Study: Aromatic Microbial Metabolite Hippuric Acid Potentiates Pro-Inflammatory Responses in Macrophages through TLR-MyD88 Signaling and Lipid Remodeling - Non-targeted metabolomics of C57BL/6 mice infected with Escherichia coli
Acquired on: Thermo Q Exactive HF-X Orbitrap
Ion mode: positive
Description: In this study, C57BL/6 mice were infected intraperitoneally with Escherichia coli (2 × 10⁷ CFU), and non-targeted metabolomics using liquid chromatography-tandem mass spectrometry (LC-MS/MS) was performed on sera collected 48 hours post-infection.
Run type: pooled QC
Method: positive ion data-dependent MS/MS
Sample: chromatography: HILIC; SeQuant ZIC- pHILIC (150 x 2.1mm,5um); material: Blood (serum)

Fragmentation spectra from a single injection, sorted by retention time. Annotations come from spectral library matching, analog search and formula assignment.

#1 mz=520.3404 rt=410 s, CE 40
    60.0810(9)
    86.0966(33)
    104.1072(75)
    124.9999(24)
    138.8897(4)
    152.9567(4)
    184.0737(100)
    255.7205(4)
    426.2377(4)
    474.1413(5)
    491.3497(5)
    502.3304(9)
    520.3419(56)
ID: [M+H]+ of LPC 18:2, C26H50NO7P (rule-based lipid annotation).
Peak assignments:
60.0810 C3H10N+
86.0966 C5H12N+
104.1072 C5H14NO+
124.9999 C2H6O4P+
184.0737 C5H15NO4P+
502.3304 C26H49NO6P+ (H2O lost)
520.3419 C26H51NO7P+ precursor

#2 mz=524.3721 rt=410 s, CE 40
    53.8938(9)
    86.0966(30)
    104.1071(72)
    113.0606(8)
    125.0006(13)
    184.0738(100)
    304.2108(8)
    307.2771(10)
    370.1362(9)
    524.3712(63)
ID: Level 3: LPC 18:0 | C26H54NO7P | [M+H]+.
Peak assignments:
86.0966 C5H12N+
104.1071 C5H14NO+
113.0606 C6H9O2+
125.0006 C2H6O4P+
184.0738 C5H15NO4P+
524.3712 C26H55NO7P+ precursor

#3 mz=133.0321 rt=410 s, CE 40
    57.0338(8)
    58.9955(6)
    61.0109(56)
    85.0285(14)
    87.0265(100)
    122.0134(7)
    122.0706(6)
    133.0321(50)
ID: Composition C5H9O2S+; not identified further. Confidence 1.00.
Peak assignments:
57.0338 C3H5O+ (C2H4OS lost)
58.9955 C2H3S+ (C3H6O2 lost)
61.0109 C2H5S+ (C3H4O2 lost)
85.0285 C4H5O2+ (CH4S lost)
87.0265 C4H7S+ (CH2O2 lost)
133.0321 C5H9O2S+ precursor

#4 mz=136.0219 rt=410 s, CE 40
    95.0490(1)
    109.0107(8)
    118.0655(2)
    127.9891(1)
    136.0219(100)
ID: Composition C7H6NS+; not identified further. Confidence 0.92.
Peak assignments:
109.0107 C6H5S+ (HCN lost)
136.0219 C7H6NS+ precursor

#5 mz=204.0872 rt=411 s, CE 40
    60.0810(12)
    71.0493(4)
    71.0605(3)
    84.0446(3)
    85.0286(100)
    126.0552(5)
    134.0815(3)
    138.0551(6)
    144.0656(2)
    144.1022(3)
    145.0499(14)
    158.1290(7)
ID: Composition C8H14NO5+; not identified further. Confidence 0.92.
Peak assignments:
60.0810 C3H10N+
85.0286 C4H5O2+
126.0552 C6H8NO2+ (C2H6O3 lost)
138.0551 C7H8NO2+ (CH6O3 lost)
145.0499 C6H9O4+ (C2H5NO lost)

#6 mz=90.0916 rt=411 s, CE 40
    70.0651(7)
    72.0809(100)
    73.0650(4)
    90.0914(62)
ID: Composition C4H12NO+; not identified further. Likely class: Organonitrogen compounds. May be an in-source fragment. Confidence 1.00.
Peak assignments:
72.0809 C4H10N+ (H2O lost)
73.0650 C4H9O+ (NH3 lost)
90.0914 C4H12NO+ precursor

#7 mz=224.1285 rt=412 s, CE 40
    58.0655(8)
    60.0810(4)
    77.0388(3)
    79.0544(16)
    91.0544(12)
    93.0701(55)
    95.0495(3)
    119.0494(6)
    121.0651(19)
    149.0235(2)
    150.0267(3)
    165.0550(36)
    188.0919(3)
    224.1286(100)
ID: Composition C12H18NO3+; not identified further. Confidence 1.00.
Peak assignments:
58.0655 C3H8N+
60.0810 C3H10N+
77.0388 C6H5+
79.0544 C6H7+
91.0544 C7H7+
93.0701 C7H9+
95.0495 C6H7O+
119.0494 C8H7O+
121.0651 C8H9O+
165.0550 C9H9O3+ (C3H9N lost)
224.1286 C12H18NO3+ precursor
Candidates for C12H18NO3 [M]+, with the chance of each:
tyrosine betaine, C[N+](C)(C)C(Cc1ccc(O)cc1)C(=O)O: 0.10
C[N+](C)(C)CC(OC(=O)O)c1ccccc1 (in silico): 0.05
something else: 0.85

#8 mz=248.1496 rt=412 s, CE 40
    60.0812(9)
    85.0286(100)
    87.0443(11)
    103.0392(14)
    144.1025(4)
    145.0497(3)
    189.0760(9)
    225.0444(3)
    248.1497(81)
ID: Lipid CAR 4:0;O (C11H21NO5, [M+H]+), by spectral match. The places of the oxygens and of any double bond are not determined.
Peak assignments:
60.0812 C3H10N+
85.0286 C4H5O2+
103.0392 C4H7O3+
144.1025 C7H14NO2+
189.0760 C8H13O5+ (C3H9N lost)
248.1497 C11H22NO5+ precursor
